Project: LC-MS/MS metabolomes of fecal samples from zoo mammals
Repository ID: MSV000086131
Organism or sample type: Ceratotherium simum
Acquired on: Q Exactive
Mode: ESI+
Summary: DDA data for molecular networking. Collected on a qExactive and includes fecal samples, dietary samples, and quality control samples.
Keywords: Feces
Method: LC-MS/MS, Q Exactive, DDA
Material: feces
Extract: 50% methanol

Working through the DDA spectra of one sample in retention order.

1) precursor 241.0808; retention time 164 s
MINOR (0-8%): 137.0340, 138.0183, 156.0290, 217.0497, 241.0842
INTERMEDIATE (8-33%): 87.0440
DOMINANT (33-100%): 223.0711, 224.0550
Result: Ion C10H13N2O5+, likely [M+H]+ of C10H12N2O5; structure open.
Annotated peaks: 241.0842 = C10H13N2O5+ precursor; 224.0550 = C10H10NO5+; 223.0711 = C10H11N2O4+; 138.0183 = C6H4NO3+; 87.0440 = C4H7O2+

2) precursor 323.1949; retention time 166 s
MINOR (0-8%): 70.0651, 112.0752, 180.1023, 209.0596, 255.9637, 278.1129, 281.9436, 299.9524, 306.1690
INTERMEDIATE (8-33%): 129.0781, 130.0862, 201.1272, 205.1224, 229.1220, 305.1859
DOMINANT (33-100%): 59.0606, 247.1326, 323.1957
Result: Ion C17H27N2O4+, likely [M+H]+ of C17H26N2O4; structure open.
Annotated peaks: 323.1957 = C17H27N2O4+ precursor; 306.1690 = C17H24NO4+; 305.1859 = C17H25N2O3+; 247.1326 = C15H19O3+; 229.1220 = C15H17O2+; 205.1224 = C13H17O2+; 201.1272 = C14H17O+; 130.0862 = C6H12NO2+; 70.0651 = C4H8N+; 59.0606 = C2H7N2+

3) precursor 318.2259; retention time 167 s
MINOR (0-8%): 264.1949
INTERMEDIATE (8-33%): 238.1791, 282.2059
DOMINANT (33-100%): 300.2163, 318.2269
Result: Ion C16H32NO5+, likely [M+H]+ of C16H31NO5; structure open.
Annotated peaks: 318.2269 = C16H32NO5+ precursor; 300.2163 = C16H30NO4+; 282.2059 = C16H28NO3+; 264.1949 = C16H26NO2+; 238.1791 = C14H24NO2+

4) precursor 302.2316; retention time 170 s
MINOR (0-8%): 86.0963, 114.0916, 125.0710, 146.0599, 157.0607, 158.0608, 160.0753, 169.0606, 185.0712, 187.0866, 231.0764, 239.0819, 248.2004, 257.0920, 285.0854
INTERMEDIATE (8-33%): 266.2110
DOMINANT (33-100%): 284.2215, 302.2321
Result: Ion C16H32NO4+, likely [M+H]+ of C16H31NO4; structure open.
Annotated peaks: 302.2321 = C16H32NO4+ precursor; 284.2215 = C16H30NO3+; 266.2110 = C16H28NO2+; 86.0963 = C5H12N+

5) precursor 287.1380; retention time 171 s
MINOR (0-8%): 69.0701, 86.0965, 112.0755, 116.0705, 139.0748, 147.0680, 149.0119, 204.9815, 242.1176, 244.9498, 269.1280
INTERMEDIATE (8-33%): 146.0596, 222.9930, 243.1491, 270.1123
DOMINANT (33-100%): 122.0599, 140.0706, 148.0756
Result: Ion C16H19N2O3+, likely [M+H]+ of C16H18N2O3; structure open.
Annotated peaks: 270.1123 = C16H16NO3+; 243.1491 = C15H19N2O+; 242.1176 = C15H16NO2+; 148.0756 = C9H10NO+; 146.0596 = C9H8NO+; 140.0706 = C7H10NO2+; 122.0599 = C7H8NO+; 116.0705 = C5H10NO2+

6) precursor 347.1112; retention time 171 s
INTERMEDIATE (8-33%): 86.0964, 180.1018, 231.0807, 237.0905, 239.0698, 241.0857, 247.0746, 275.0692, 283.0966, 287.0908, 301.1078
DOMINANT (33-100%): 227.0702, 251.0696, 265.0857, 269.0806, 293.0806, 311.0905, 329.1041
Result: Ion C18H19O7+, likely [M+H]+ of C18H18O7; structure open.
Annotated peaks: 311.0905 = C18H15O5+; 301.1078 = C17H17O5+; 293.0806 = C18H13O4+; 287.0908 = C16H15O5+; 283.0966 = C17H15O4+; 275.0692 = C18H11O3+; 269.0806 = C16H13O4+; 265.0857 = C17H13O3+; 251.0696 = C16H11O3+; 247.0746 = C17H11O2+; 241.0857 = C15H13O3+; 239.0698 = C15H11O3+; 237.0905 = C16H13O2+; 231.0807 = C17H11O+; 227.0702 = C14H11O3+

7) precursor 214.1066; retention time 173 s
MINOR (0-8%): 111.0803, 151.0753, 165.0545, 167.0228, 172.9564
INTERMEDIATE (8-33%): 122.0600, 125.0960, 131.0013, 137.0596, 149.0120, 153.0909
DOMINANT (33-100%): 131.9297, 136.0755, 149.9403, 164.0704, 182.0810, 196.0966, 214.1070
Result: Ion C10H16NO4+, likely [M+H]+ of C10H15NO4; structure open.
Annotated peaks: 214.1070 = C10H16NO4+ precursor; 196.0966 = C10H14NO3+; 182.0810 = C9H12NO3+; 165.0545 = C9H9O3+; 164.0704 = C9H10NO2+; 153.0909 = C9H13O2+; 151.0753 = C9H11O2+; 137.0596 = C8H9O2+; 136.0755 = C8H10NO+; 125.0960 = C8H13O+; 122.0600 = C7H8NO+; 111.0803 = C7H11O+

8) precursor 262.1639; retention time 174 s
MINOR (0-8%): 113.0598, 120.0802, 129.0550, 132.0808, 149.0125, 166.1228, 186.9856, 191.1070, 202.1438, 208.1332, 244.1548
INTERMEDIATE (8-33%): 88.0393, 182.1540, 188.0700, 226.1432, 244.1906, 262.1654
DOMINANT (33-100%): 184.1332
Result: Ion C12H24NO5+, likely [M+H]+ of C12H23NO5; structure open.
Annotated peaks: 262.1654 = C12H24NO5+ precursor; 226.1432 = C12H20NO3+; 208.1332 = C12H18NO2+; 191.1070 = C12H15O2+; 184.1332 = C10H18NO2+; 182.1540 = C11H20NO+; 166.1228 = C10H16NO+; 113.0598 = C6H9O2+; 88.0393 = C3H6NO2+

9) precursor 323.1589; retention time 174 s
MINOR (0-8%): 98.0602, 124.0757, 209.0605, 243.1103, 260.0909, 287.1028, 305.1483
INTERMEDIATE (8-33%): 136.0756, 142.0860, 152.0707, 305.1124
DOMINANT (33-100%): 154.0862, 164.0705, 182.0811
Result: Composition C16H23N2O5+; not identified further.
Annotated peaks: 305.1483 = C16H21N2O4+; 209.0605 = C14H9O2+; 182.0811 = C9H12NO3+; 164.0705 = C9H10NO2+; 154.0862 = C8H12NO2+; 152.0707 = C8H10NO2+; 142.0860 = C7H12NO2+; 136.0756 = C8H10NO+; 124.0757 = C7H10NO+

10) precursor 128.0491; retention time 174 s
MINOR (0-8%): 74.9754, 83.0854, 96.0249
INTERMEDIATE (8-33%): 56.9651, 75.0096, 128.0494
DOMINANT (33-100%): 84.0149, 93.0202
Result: No annotation.

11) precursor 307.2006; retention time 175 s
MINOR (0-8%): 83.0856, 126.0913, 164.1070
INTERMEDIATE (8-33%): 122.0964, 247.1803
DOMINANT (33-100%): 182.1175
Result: Ion formula probably C17H27N2O3+.
Annotated peaks: 247.1803 = C15H23N2O+; 182.1175 = C10H16NO2+; 164.1070 = C10H14NO+; 126.0913 = C7H12NO+; 122.0964 = C8H12N+

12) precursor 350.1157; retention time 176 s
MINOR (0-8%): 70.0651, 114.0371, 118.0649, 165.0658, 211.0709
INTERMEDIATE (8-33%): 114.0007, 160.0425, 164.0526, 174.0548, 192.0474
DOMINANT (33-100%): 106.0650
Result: Ampicillin, C16H19N3O4S, [M+H]+, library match (level 2). SMILES CC1(C)SC2C(N=C(O)C(N)c3ccccc3)C(=O)N2C1C(=O)O. Compound class: Lactams.
Annotated peaks: 211.0709 = C9H11N2O4+; 192.0474 = C10H10NOS+; 174.0548 = C10H8NO2+; 165.0658 = C8H9N2O2+; 164.0526 = C9H10NS+; 160.0425 = C6H10NO2S+; 118.0649 = C8H8N+; 114.0371 = C5H8NS+; 114.0007 = C4H4NOS+; 106.0650 = C7H8N+; 70.0651 = C4H8N+
